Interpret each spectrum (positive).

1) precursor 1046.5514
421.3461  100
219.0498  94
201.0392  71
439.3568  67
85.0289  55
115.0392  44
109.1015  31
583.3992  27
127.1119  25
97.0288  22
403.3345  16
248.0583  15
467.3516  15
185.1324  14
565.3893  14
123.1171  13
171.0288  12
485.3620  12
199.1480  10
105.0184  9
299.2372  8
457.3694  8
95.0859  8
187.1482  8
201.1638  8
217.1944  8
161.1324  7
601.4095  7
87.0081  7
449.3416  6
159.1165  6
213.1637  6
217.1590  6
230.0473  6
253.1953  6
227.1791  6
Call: Composition C49H85NNaO21+; not identified further. This ion alone may not settle the call. Confidence 0.94. Retention 6.0 min.
Peaks:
- 85.0289: C4H5O2+
- 87.0081: C3H3O3+
- 95.0859: C7H11+
- 97.0288: C5H5O2+
- 105.0184: C3H5O4+
- 109.1015: C8H13+
- 115.0392: C5H7O3+
- 127.1119: C8H15O+
- 159.1165: C12H15+
- 161.1324: C12H17+
- 171.0288: C7H7O5+
- 185.1324: C14H17+
- 187.1482: C14H19+
- 199.1480: C15H19+
- 201.0392: C8H9O6+
- 201.1638: C15H21+
- 213.1637: C16H21+
- 217.1590: C15H21O+
- 219.0498: C8H11O7+
- 227.1791: C17H23+
- 253.1953: C19H25+
- 299.2372: C21H31O+
- 457.3694: C30H49O3+

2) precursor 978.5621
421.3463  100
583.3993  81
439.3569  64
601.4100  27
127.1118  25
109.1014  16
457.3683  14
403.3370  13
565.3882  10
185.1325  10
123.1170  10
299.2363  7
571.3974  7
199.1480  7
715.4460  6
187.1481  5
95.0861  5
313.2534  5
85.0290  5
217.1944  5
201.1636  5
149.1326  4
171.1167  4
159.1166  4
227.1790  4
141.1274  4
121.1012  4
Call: C48H84NO19+; most likely C48H80O19 as [M+NH4]+. No structure assigned. Likely class: Steroids and steroid derivatives. Confidence 0.99. Retention 6.0 min.
Peaks:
- 85.0290: C4H5O2+
- 95.0861: C7H11+
- 109.1014: C8H13+
- 121.1012: C9H13+
- 127.1118: C8H15O+
- 141.1274: C9H17O+
- 149.1326: C11H17+
- 159.1166: C12H15+
- 171.1167: C13H15+
- 185.1325: C14H17+
- 187.1481: C14H19+
- 199.1480: C15H19+
- 201.1636: C15H21+
- 227.1790: C17H23+
- 299.2363: C21H31O+
- 313.2534: C22H33O+
- 403.3370: C30H43+
- 421.3463: C30H45O+
- 439.3569: C30H47O2+
- 457.3683: C30H49O3+
- 601.4100: C36H57O7+
- 715.4460: C34H67O15+

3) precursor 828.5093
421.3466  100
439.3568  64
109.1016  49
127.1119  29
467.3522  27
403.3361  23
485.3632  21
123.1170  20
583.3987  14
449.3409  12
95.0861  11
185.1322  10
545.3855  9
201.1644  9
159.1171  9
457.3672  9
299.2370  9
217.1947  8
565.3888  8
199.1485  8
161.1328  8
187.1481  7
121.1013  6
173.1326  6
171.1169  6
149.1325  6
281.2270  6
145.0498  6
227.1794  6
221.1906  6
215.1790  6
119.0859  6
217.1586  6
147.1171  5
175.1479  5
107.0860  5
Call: C43H74NO14+; most likely C43H70O14 as [M+NH4]+. No structure assigned. Confidence 0.98. Retention 6.3 min.
Peaks:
- 95.0861: C7H11+
- 107.0860: C8H11+
- 109.1016: C8H13+
- 119.0859: C9H11+
- 121.1013: C9H13+
- 127.1119: C8H15O+
- 145.0498: C6H9O4+
- 147.1171: C11H15+
- 149.1325: C11H17+
- 159.1171: C12H15+
- 161.1328: C12H17+
- 171.1169: C13H15+
- 173.1326: C13H17+
- 175.1479: C13H19+
- 185.1322: C14H17+
- 187.1481: C14H19+
- 199.1485: C15H19+
- 201.1644: C15H21+
- 215.1790: C16H23+
- 217.1586: C15H21O+
- 217.1947: C16H25+
- 221.1906: C15H25O+
- 227.1794: C17H23+
- 281.2270: C21H29+
- 299.2370: C21H31O+
- 403.3361: C30H43+
- 421.3466: C30H45O+
- 439.3568: C30H47O2+
- 449.3409: C31H45O2+
- 457.3672: C30H49O3+
- 467.3522: C31H47O3+
- 485.3632: C31H49O4+
- 545.3855: C33H53O6+

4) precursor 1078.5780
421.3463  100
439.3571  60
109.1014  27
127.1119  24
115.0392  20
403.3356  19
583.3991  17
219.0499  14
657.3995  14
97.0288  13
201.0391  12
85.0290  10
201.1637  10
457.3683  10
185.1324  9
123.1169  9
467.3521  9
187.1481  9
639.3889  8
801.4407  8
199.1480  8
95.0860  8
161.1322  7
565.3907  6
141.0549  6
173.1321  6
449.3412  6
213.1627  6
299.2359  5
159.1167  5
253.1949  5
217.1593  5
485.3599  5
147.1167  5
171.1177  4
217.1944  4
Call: C52H88NO22+; most likely C52H84O22 as [M+NH4]+. No structure assigned. Confidence 0.94. Retention 6.4 min.
Peaks:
- 85.0290: C4H5O2+
- 95.0860: C7H11+
- 97.0288: C5H5O2+
- 109.1014: C8H13+
- 115.0392: C5H7O3+
- 127.1119: C8H15O+
- 141.0549: C7H9O3+
- 147.1167: C11H15+
- 159.1167: C12H15+
- 161.1322: C12H17+
- 171.1177: C13H15+
- 173.1321: C13H17+
- 185.1324: C14H17+
- 187.1481: C14H19+
- 199.1480: C15H19+
- 201.0391: C8H9O6+
- 201.1637: C15H21+
- 217.1593: C15H21O+
- 219.0499: C8H11O7+
- 253.1949: C19H25+
- 403.3356: C30H43+
- 421.3463: C30H45O+
- 439.3571: C30H47O2+
- 449.3412: C31H45O2+
- 457.3683: C30H49O3+
- 467.3521: C31H47O3+
- 657.3995: C38H57O9+

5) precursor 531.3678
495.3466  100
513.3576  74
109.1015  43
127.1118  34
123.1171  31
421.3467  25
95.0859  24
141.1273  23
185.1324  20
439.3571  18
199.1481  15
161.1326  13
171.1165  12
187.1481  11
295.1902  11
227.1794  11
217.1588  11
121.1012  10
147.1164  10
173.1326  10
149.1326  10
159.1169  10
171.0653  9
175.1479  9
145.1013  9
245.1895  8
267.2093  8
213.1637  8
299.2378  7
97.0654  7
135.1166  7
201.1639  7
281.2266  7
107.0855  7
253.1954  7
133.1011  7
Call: Composition C32H51O6+; not identified further. Confidence 0.92. Retention 6.1 min.
Peaks:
- 95.0859: C7H11+
- 97.0654: C6H9O+
- 107.0855: C8H11+
- 109.1015: C8H13+
- 121.1012: C9H13+
- 127.1118: C8H15O+
- 133.1011: C10H13+
- 135.1166: C10H15+
- 141.1273: C9H17O+
- 145.1013: C11H13+
- 147.1164: C11H15+
- 149.1326: C11H17+
- 159.1169: C12H15+
- 161.1326: C12H17+
- 171.0653: C8H11O4+
- 171.1165: C13H15+
- 173.1326: C13H17+
- 175.1479: C13H19+
- 185.1324: C14H17+
- 187.1481: C14H19+
- 199.1481: C15H19+
- 201.1639: C15H21+
- 213.1637: C16H21+
- 217.1588: C15H21O+
- 227.1794: C17H23+
- 245.1895: C17H25O+
- 253.1954: C19H25+
- 281.2266: C21H29+
- 295.1902: C17H27O4+
- 299.2378: C21H31O+
- 421.3467: C30H45O+
- 439.3571: C30H47O2+
- 495.3466: C32H47O4+
- 513.3576: C32H49O5+

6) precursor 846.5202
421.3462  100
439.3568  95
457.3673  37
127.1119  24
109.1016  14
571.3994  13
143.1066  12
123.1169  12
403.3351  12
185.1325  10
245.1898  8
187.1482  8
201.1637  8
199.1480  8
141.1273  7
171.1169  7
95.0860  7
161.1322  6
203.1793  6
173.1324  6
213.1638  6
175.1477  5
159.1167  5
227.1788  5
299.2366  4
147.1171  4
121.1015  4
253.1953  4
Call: C43H76NO15+; most likely C43H72O15 as [M+NH4]+. No structure assigned. Likely class: Steroids and steroid derivatives. Confidence 0.99. Retention 6.1 min.
Peaks:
- 95.0860: C7H11+
- 109.1016: C8H13+
- 121.1015: C9H13+
- 127.1119: C8H15O+
- 141.1273: C9H17O+
- 143.1066: C8H15O2+
- 147.1171: C11H15+
- 159.1167: C12H15+
- 161.1322: C12H17+
- 171.1169: C13H15+
- 173.1324: C13H17+
- 175.1477: C13H19+
- 185.1325: C14H17+
- 187.1482: C14H19+
- 199.1480: C15H19+
- 201.1637: C15H21+
- 203.1793: C15H23+
- 213.1638: C16H21+
- 245.1898: C17H25O+
- 253.1953: C19H25+
- 299.2366: C21H31O+
- 403.3351: C30H43+
- 421.3462: C30H45O+
- 439.3568: C30H47O2+
- 457.3673: C30H49O3+
Possible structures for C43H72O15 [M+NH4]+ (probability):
- CC(=O)OC1CC2(C)C3CC(OC4OC(CO)C(O)C(O)C4O)C4C(C)(C)C(OC5OCC(O)C(O)C5O)CCC45CC35CCC2(C)C1C(C)CCC(O)C(C)(C)O (in silico) (0.08)
- CC(=O)OC1CC2(C)C3CC(O)C4C(C)(C)C(OC5OCC(O)C(O)C5O)CCC45CC35CCC2(C)C1C(C)CCC(O)C(C)(C)OC1OC(CO)C(O)C(O)C1O (in silico) (0.03)
- other (0.89)

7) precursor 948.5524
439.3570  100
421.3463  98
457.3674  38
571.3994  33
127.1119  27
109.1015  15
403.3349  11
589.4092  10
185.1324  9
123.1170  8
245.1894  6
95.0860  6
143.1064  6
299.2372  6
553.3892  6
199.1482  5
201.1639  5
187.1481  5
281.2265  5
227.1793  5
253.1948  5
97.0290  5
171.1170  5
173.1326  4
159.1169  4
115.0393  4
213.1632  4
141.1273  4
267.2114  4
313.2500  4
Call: C47H82NO18+; most likely C47H78O18 as [M+NH4]+. No structure assigned. Likely class: Steroids and steroid derivatives. Confidence 0.99. Retention 5.9 min.
Peaks:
- 95.0860: C7H11+
- 97.0290: C5H5O2+
- 109.1015: C8H13+
- 115.0393: C5H7O3+
- 127.1119: C8H15O+
- 141.1273: C9H17O+
- 143.1064: C8H15O2+
- 159.1169: C12H15+
- 171.1170: C13H15+
- 173.1326: C13H17+
- 185.1324: C14H17+
- 187.1481: C14H19+
- 199.1482: C15H19+
- 201.1639: C15H21+
- 227.1793: C17H23+
- 245.1894: C17H25O+
- 253.1948: C19H25+
- 267.2114: C20H27+
- 281.2265: C21H29+
- 299.2372: C21H31O+
- 403.3349: C30H43+
- 421.3463: C30H45O+
- 439.3570: C30H47O2+
- 457.3674: C30H49O3+
- 571.3994: C35H55O6+
- 589.4092: C35H57O7+

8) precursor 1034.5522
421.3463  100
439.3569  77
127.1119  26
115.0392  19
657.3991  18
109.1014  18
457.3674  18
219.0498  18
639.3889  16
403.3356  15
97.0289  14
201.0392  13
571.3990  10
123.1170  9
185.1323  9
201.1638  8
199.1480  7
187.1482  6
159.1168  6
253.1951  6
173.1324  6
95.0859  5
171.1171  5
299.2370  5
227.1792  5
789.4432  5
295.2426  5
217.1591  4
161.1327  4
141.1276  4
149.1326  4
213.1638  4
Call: C50H84NO21+; most likely C50H80O21 as [M+NH4]+. No structure assigned. Likely class: Steroids and steroid derivatives. Confidence 0.99. Retention 6.2 min.
Peaks:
- 95.0859: C7H11+
- 97.0289: C5H5O2+
- 109.1014: C8H13+
- 115.0392: C5H7O3+
- 127.1119: C8H15O+
- 141.1276: C9H17O+
- 149.1326: C11H17+
- 159.1168: C12H15+
- 161.1327: C12H17+
- 171.1171: C13H15+
- 173.1324: C13H17+
- 185.1323: C14H17+
- 187.1482: C14H19+
- 199.1480: C15H19+
- 201.0392: C8H9O6+
- 201.1638: C15H21+
- 213.1638: C16H21+
- 217.1591: C15H21O+
- 219.0498: C8H11O7+
- 227.1792: C17H23+
- 253.1951: C19H25+
- 295.2426: C22H31+
- 299.2370: C21H31O+
- 403.3356: C30H43+
- 421.3463: C30H45O+
- 439.3569: C30H47O2+
- 457.3674: C30H49O3+
- 571.3990: C35H55O6+
- 657.3991: C38H57O9+

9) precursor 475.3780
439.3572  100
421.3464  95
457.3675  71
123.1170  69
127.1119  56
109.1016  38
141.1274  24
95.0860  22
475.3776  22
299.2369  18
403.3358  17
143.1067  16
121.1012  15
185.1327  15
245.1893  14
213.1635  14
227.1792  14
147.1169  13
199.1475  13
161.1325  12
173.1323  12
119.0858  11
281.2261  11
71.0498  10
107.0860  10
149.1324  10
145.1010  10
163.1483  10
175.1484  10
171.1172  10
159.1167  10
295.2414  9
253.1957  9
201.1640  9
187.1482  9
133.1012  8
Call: Composition C30H51O4+; not identified further. Confidence 1.00. Retention 6.1 min.
Peaks:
- 71.0498: C4H7O+
- 95.0860: C7H11+
- 107.0860: C8H11+
- 109.1016: C8H13+
- 119.0858: C9H11+
- 121.1012: C9H13+
- 127.1119: C8H15O+
- 133.1012: C10H13+
- 141.1274: C9H17O+
- 143.1067: C8H15O2+
- 145.1010: C11H13+
- 147.1169: C11H15+
- 149.1324: C11H17+
- 159.1167: C12H15+
- 161.1325: C12H17+
- 163.1483: C12H19+
- 171.1172: C13H15+
- 173.1323: C13H17+
- 175.1484: C13H19+
- 185.1327: C14H17+
- 187.1482: C14H19+
- 201.1640: C15H21+
- 213.1635: C16H21+
- 227.1792: C17H23+
- 253.1957: C19H25+
- 299.2369: C21H31O+
- 403.3358: C30H43+
- 421.3464: C30H45O+
- 439.3572: C30H47O2+
- 457.3675: C30H49O3+
- 475.3776: precursor

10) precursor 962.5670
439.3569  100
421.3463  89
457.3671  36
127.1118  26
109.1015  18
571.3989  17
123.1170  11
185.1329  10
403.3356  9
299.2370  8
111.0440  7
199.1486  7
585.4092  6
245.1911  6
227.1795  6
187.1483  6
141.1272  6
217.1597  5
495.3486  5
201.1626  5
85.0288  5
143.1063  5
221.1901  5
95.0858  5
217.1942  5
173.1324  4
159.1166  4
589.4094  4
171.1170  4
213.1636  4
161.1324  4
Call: C48H84NO18+; most likely C48H80O18 as [M+NH4]+. No structure assigned. Likely class: Steroids and steroid derivatives. Confidence 0.99. Retention 6.1 min.
Peaks:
- 85.0288: C4H5O2+
- 95.0858: C7H11+
- 109.1015: C8H13+
- 111.0440: C6H7O2+
- 127.1118: C8H15O+
- 141.1272: C9H17O+
- 143.1063: C8H15O2+
- 159.1166: C12H15+
- 161.1324: C12H17+
- 171.1170: C13H15+
- 173.1324: C13H17+
- 185.1329: C14H17+
- 187.1483: C14H19+
- 199.1486: C15H19+
- 213.1636: C16H21+
- 217.1597: C15H21O+
- 221.1901: C15H25O+
- 227.1795: C17H23+
- 245.1911: C17H25O+
- 299.2370: C21H31O+
- 403.3356: C30H43+
- 421.3463: C30H45O+
- 439.3569: C30H47O2+
- 457.3671: C30H49O3+
- 495.3486: C32H47O4+
- 571.3989: C35H55O6+
- 589.4094: C35H57O7+

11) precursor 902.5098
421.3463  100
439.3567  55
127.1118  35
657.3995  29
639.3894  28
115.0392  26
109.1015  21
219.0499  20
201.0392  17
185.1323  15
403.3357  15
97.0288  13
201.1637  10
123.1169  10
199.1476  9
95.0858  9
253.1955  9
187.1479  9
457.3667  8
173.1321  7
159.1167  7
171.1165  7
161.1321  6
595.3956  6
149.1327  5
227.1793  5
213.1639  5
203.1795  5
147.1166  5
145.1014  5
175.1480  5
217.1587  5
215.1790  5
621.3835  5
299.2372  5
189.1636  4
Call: C45H76NO17+; most likely C45H72O17 as [M+NH4]+. No structure assigned. Likely class: Steroids and steroid derivatives. Confidence 0.99. Retention 6.3 min.
Peaks:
- 95.0858: C7H11+
- 97.0288: C5H5O2+
- 109.1015: C8H13+
- 115.0392: C5H7O3+
- 127.1118: C8H15O+
- 145.1014: C11H13+
- 147.1166: C11H15+
- 149.1327: C11H17+
- 159.1167: C12H15+
- 161.1321: C12H17+
- 171.1165: C13H15+
- 173.1321: C13H17+
- 175.1480: C13H19+
- 185.1323: C14H17+
- 187.1479: C14H19+
- 189.1636: C14H21+
- 199.1476: C15H19+
- 201.0392: C8H9O6+
- 201.1637: C15H21+
- 203.1795: C15H23+
- 213.1639: C16H21+
- 215.1790: C16H23+
- 217.1587: C15H21O+
- 219.0499: C8H11O7+
- 227.1793: C17H23+
- 253.1955: C19H25+
- 299.2372: C21H31O+
- 403.3357: C30H43+
- 421.3463: C30H45O+
- 439.3567: C30H47O2+
- 457.3667: C30H49O3+
- 621.3835: C31H57O12+

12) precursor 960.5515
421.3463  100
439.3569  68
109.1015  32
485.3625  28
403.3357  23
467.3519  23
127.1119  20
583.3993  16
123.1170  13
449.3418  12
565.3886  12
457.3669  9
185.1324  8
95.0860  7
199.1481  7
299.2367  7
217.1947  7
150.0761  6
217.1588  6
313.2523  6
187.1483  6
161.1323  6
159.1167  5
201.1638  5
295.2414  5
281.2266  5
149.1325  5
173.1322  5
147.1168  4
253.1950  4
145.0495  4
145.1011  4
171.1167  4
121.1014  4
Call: C48H82NO18+; most likely C48H78O18 as [M+NH4]+. No structure assigned. Likely class: Steroids and steroid derivatives. Confidence 0.97. Retention 6.3 min.
Peaks:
- 95.0860: C7H11+
- 109.1015: C8H13+
- 121.1014: C9H13+
- 127.1119: C8H15O+
- 145.0495: C6H9O4+
- 145.1011: C11H13+
- 147.1168: C11H15+
- 149.1325: C11H17+
- 150.0761: C5H12NO4+
- 159.1167: C12H15+
- 161.1323: C12H17+
- 171.1167: C13H15+
- 173.1322: C13H17+
- 185.1324: C14H17+
- 187.1483: C14H19+
- 199.1481: C15H19+
- 201.1638: C15H21+
- 217.1588: C15H21O+
- 217.1947: C16H25+
- 253.1950: C19H25+
- 281.2266: C21H29+
- 295.2414: C22H31+
- 299.2367: C21H31O+
- 313.2523: C22H33O+
- 403.3357: C30H43+
- 421.3463: C30H45O+
- 439.3569: C30H47O2+
- 449.3418: C31H45O2+
- 457.3669: C30H49O3+
- 467.3519: C31H47O3+
- 485.3625: C31H49O4+
- 583.3993: C36H55O6+

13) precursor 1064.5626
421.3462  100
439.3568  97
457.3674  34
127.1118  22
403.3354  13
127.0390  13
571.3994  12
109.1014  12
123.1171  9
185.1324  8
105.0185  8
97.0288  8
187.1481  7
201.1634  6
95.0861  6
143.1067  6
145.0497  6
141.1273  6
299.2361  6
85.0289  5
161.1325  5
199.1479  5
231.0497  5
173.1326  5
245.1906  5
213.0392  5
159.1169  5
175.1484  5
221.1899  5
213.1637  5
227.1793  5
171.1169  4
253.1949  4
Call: C51H86NO22+; most likely C51H82O22 as [M+NH4]+. No structure assigned. Likely class: Steroids and steroid derivatives. Confidence 0.95. Retention 5.9 min.
Peaks:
- 85.0289: C4H5O2+
- 95.0861: C7H11+
- 97.0288: C5H5O2+
- 105.0185: C3H5O4+
- 109.1014: C8H13+
- 127.0390: C6H7O3+
- 127.1118: C8H15O+
- 141.1273: C9H17O+
- 143.1067: C8H15O2+
- 145.0497: C6H9O4+
- 159.1169: C12H15+
- 161.1325: C12H17+
- 171.1169: C13H15+
- 173.1326: C13H17+
- 175.1484: C13H19+
- 185.1324: C14H17+
- 187.1481: C14H19+
- 199.1479: C15H19+
- 201.1634: C15H21+
- 213.0392: C9H9O6+
- 213.1637: C16H21+
- 221.1899: C15H25O+
- 227.1793: C17H23+
- 231.0497: C9H11O7+
- 245.1906: C17H25O+
- 253.1949: C19H25+
- 403.3354: C30H43+
- 421.3462: C30H45O+
- 439.3568: C30H47O2+
- 457.3674: C30H49O3+

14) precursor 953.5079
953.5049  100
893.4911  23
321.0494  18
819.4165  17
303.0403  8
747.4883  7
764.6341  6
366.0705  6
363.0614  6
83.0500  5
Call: C47H78NaO18+; most likely C47H78O18 as [M+Na]+. No structure assigned. This ion alone may not settle the call. Confidence 0.92. Retention 5.9 min.
Peaks:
- 83.0500: C5H7O+
- 819.4165: C41H64NaO15+
- 953.5049: precursor

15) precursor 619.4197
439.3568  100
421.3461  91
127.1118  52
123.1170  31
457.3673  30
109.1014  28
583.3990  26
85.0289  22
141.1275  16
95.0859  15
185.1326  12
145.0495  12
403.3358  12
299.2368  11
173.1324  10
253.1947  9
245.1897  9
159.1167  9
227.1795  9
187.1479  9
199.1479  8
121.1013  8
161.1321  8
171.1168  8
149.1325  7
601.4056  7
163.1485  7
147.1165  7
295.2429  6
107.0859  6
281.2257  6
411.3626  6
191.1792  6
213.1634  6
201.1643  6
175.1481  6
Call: Composition C36H59O8+; not identified further. Confidence 1.00. Retention 6.2 min.
Peaks:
- 85.0289: C4H5O2+
- 95.0859: C7H11+
- 107.0859: C8H11+
- 109.1014: C8H13+
- 121.1013: C9H13+
- 127.1118: C8H15O+
- 141.1275: C9H17O+
- 145.0495: C6H9O4+
- 147.1165: C11H15+
- 149.1325: C11H17+
- 159.1167: C12H15+
- 161.1321: C12H17+
- 163.1485: C12H19+
- 171.1168: C13H15+
- 173.1324: C13H17+
- 175.1481: C13H19+
- 185.1326: C14H17+
- 187.1479: C14H19+
- 191.1792: C14H23+
- 199.1479: C15H19+
- 201.1643: C15H21+
- 213.1634: C16H21+
- 227.1795: C17H23+
- 245.1897: C17H25O+
- 253.1947: C19H25+
- 281.2257: C21H29+
- 295.2429: C22H31+
- 299.2368: C21H31O+
- 411.3626: C29H47O+
- 421.3461: C30H45O+
- 439.3568: C30H47O2+
- 457.3673: C30H49O3+
- 583.3990: C36H55O6+

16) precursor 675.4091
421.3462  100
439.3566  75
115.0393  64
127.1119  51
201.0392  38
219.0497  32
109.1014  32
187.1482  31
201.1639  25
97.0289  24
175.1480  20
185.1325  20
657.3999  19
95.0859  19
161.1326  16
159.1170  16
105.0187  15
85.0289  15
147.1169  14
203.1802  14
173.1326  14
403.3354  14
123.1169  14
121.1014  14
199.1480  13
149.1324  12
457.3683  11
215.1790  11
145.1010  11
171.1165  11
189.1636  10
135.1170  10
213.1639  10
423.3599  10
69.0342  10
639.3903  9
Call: Composition C38H59O10+; not identified further. Likely class: Steroids and steroid derivatives. Confidence 0.99. Retention 6.4 min.
Peaks:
- 69.0342: C4H5O+
- 85.0289: C4H5O2+
- 95.0859: C7H11+
- 97.0289: C5H5O2+
- 105.0187: C3H5O4+
- 109.1014: C8H13+
- 115.0393: C5H7O3+
- 121.1014: C9H13+
- 127.1119: C8H15O+
- 135.1170: C10H15+
- 145.1010: C11H13+
- 147.1169: C11H15+
- 149.1324: C11H17+
- 159.1170: C12H15+
- 161.1326: C12H17+
- 171.1165: C13H15+
- 173.1326: C13H17+
- 175.1480: C13H19+
- 185.1325: C14H17+
- 187.1482: C14H19+
- 189.1636: C14H21+
- 199.1480: C15H19+
- 201.0392: C8H9O6+
- 201.1639: C15H21+
- 203.1802: C15H23+
- 213.1639: C16H21+
- 215.1790: C16H23+
- 219.0497: C8H11O7+
- 403.3354: C30H43+
- 421.3462: C30H45O+
- 439.3566: C30H47O2+
- 457.3683: C30H49O3+
- 639.3903: C38H55O8+
- 657.3999: C38H57O9+

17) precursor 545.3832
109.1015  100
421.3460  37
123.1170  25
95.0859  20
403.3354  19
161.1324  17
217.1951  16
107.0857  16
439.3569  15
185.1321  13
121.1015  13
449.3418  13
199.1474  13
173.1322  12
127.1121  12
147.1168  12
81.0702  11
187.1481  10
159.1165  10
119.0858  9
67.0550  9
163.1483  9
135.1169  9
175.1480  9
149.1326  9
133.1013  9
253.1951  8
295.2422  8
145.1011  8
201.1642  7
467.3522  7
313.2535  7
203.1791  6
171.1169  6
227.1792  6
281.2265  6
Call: Composition C33H53O6+; not identified further. Confidence 0.94. Retention 6.3 min.
Peaks:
- 67.0550: C5H7+
- 81.0702: C6H9+
- 95.0859: C7H11+
- 107.0857: C8H11+
- 109.1015: C8H13+
- 119.0858: C9H11+
- 121.1015: C9H13+
- 127.1121: C8H15O+
- 133.1013: C10H13+
- 135.1169: C10H15+
- 145.1011: C11H13+
- 147.1168: C11H15+
- 149.1326: C11H17+
- 159.1165: C12H15+
- 161.1324: C12H17+
- 163.1483: C12H19+
- 171.1169: C13H15+
- 173.1322: C13H17+
- 175.1480: C13H19+
- 185.1321: C14H17+
- 187.1481: C14H19+
- 201.1642: C15H21+
- 203.1791: C15H23+
- 217.1951: C16H25+
- 227.1792: C17H23+
- 253.1951: C19H25+
- 281.2265: C21H29+
- 295.2422: C22H31+
- 313.2535: C22H33O+
- 403.3354: C30H43+
- 421.3460: C30H45O+
- 439.3569: C30H47O2+
- 449.3418: C31H45O2+
- 467.3522: C31H47O3+

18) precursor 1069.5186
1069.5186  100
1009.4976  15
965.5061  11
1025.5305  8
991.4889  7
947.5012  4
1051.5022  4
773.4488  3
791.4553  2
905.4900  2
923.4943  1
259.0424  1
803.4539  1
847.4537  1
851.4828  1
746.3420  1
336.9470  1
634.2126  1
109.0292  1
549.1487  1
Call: C51H82NaO22+; most likely C51H82O22 as [M+Na]+. No structure assigned. Likely class: Steroids and steroid derivatives. This ion alone may not settle the call. Confidence 0.92. Retention 6.3 min.
Peaks:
- 109.0292: C6H5O2+
- 259.0424: C8H12NaO8+
- 791.4553: C41H68NaO13+
- 803.4539: C42H68NaO13+
- 965.5061: C48H78NaO18+
- 1009.4976: C49H78NaO20+
- 1025.5305: C50H82NaO20+
- 1069.5186: precursor

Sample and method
Sample origin: Astragalus canadensis
MS platform: Orbitrap Fusion
Setting: botanical garden, adult live plants
Data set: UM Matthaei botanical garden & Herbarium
Keywords: Plant peptides
